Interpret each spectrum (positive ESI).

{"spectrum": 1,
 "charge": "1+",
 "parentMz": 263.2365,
 "ions": [[263.2371, 999, "C18H31O+ (precursor)"], [245.2261, 284, "C18H29+ (H2O lost)"], [81.0701, 179, "C6H9+ (C12H22O lost)"], [109.1014, 117, "C8H13+ (C10H18O lost)"], [149.1317, 96, "C11H17+ (C7H14O lost)"], [147.1172, 92, "C11H15+ (C7H16O lost)"], [161.1304, 89], [95.0834, 78], [96.0885, 65], [135.1177, 65]]}
Call: Composition C18H31O+; not identified further. May be an in-source fragment. (p = 1.00). Retention time: 9.0 min.

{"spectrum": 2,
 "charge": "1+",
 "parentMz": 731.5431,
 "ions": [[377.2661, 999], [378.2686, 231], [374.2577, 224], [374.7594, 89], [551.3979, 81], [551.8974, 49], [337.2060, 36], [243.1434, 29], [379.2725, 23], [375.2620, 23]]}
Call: [2M+Na]+ of MG 18:2, C21H38O4. Another ion of the same compound would help confirm this. (p = 0.90). Retention time: 9.0 min.

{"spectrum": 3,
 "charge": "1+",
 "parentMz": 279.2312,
 "ions": [[279.2298, 999, "C18H31O2+ (precursor)"], [109.1004, 233, "C8H13+ (C10H18O2 lost)"], [81.0700, 197, "C6H9+ (C12H22O2 lost)"], [95.0850, 183, "C7H11+ (C11H20O2 lost)"], [123.1151, 181], [137.1327, 81, "C10H17+ (C8H14O2 lost)"], [261.2198, 77, "C18H29O+ (H2O lost)"], [165.1272, 53, "C11H17O+ (C7H14O lost)"], [197.1512, 45], [243.2101, 44, "C18H27+ (2 H2O lost)"]]}
Call: Composition C18H31O2+; not identified further. (p = 1.00). Retention time: 9.2 min.

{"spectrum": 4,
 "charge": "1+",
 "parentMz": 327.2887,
 "ions": [[263.2366, 999, "C18H31O+ (C2H8O2 lost)"], [281.2467, 847, "C18H33O2+ (C2H6O lost)"], [245.2251, 417, "C18H29+ (C2H10O3 lost)"], [97.1010, 404, "C7H13+"], [327.2896, 389, "C20H39O3+ (precursor)"], [83.0851, 345, "C6H11+"], [111.1152, 270], [95.0852, 239, "C7H11+"], [81.0697, 211, "C6H9+"], [109.1005, 207, "C8H13+"]]}
Call: Level 3: related to FA 18:2 ethyl ester, with +H2O (+18.0106 Da). Ion formula C20H39O3+. Likely change: water added: a hydrated form, or a less dehydrated ion of the same compound. The formula is firmer than the structure. Retention time: 9.6 min.

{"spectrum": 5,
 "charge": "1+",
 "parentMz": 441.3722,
 "ions": [[423.3614, 999, "C30H47O+ (H2O lost)"], [441.3710, 765, "C30H49O2+ (precursor)"], [177.1628, 579, "C13H21+"], [405.3518, 273, "C30H45+ (2 H2O lost)"], [203.1777, 253], [137.1334, 200], [189.1627, 183, "C14H21+"], [121.1004, 177, "C9H13+"], [424.3689, 161, "C30H48O+•"], [215.1790, 145, "C16H23+"]]}
Call: Composition C30H49O2+; not identified further. Class: Prenol lipids. (p = 1.00). Retention time: 10.0 min.

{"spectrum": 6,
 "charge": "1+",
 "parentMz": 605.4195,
 "ions": [[425.3771, 999, "C30H49O+ (C9H8O4 lost)"], [191.1790, 539, "C14H23+"], [217.1942, 371, "C16H25+"], [426.3792, 294], [235.2038, 116], [203.1783, 107, "C15H23+"], [427.3824, 75], [218.1983, 70], [192.1830, 69], [161.1324, 67, "C12H17+"]]}
Call: Likely formula C39H56O5 ([M+H]+, ion C39H57O5+). (p = 0.96). Retention time: 10.1 min.

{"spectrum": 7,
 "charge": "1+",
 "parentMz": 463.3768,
 "ions": [[427.3554, 999, "C29H47O2+ (2 H2O lost)"], [165.0901, 727, "C10H13O2+"], [425.3777, 285], [205.1250, 282], [428.3603, 190], [461.3251, 160], [445.3665, 157, "C29H49O3+ (H2O lost)"], [217.1996, 136], [231.1308, 125], [149.0931, 114]]}
Call: Composition C29H51O4+; not identified further. (p = 0.98). Retention time: 10.1 min.

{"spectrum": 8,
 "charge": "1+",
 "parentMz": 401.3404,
 "ions": [[137.0591, 999, "C8H9O2+"], [177.0905, 478, "C11H13O2+"], [191.1063, 178, "C12H15O2+"], [401.3378, 137, "C27H45O2+ (precursor)"], [163.0747, 90, "C10H11O2+"], [399.3221, 70], [97.0997, 62], [138.0654, 58], [151.0746, 46, "C9H11O2+"], [178.0988, 43]]}
Call: Composition C27H45O2+; not identified further. Class: Prenol lipids. (p = 0.99). Retention time: 10.3 min.
Chance of each structure for C27H44O2 [M+H]+: CC(=CCCC1(C)CCc2cc(O)cc(C)c2O1)CCCC(C)CCCC(C)C, p=0.30; something else, p=0.70

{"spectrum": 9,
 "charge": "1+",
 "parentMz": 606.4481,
 "ions": [[606.4470, 999, "C32H65NO7P+ (precursor)"], [184.0737, 918, "C5H15NO4P+"], [104.1056, 302], [533.2598, 114], [588.4328, 94], [445.1971, 77], [604.4827, 72], [124.9977, 71], [535.2737, 68], [536.2684, 68]]}
Call: Fragments are those of a lysophosphatidylcholine. Mass fits LPC 24:1, C32H64NO7P, as [M+H]+. Retention time: 10.5 min.

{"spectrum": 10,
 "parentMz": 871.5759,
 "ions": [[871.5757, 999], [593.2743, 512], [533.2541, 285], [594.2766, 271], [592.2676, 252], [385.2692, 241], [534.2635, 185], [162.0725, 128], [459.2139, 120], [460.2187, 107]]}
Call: Not annotated. Retention time: 10.5 min.

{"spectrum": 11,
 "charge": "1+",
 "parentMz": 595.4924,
 "ions": [[279.2316, 999, "C18H31O2+"], [109.1010, 178, "C8H13+"], [297.2442, 170], [592.4520, 123], [280.2377, 115], [261.2209, 108, "C18H29O+"], [263.2359, 89, "C18H31O+"], [298.2567, 81], [576.3378, 81], [237.1841, 73, "C15H25O2+"]]}
Call: Composition C36H67O6+; not identified further. (p = 0.97). Retention time: 10.7 min.

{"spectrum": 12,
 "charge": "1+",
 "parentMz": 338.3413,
 "ions": [[338.3416, 999, "C22H44NO+ (precursor)"], [321.3134, 113, "C22H41O+ (NH3 lost)"], [303.3028, 44, "C22H39+ (H2O + NH3 lost)"], [83.0851, 40, "C6H11+"], [97.1009, 36, "C7H13+"], [322.3162, 34], [135.1165, 31, "C10H15+"], [95.0853, 29, "C7H11+"], [121.1000, 27, "C9H13+"], [114.0910, 25, "C6H12NO+"]]}
Call: Likely formula C22H43NO ([M+H]+, ion C22H44NO+). (p = 0.98). Retention time: 11.5 min.

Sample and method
Organism: Mus musculus
Instrument: maXis
Study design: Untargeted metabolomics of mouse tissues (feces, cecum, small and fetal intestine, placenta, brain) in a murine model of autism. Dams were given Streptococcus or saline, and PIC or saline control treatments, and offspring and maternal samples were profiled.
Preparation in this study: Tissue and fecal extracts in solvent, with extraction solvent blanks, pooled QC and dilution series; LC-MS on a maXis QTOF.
Title: CalTech murine model autism study
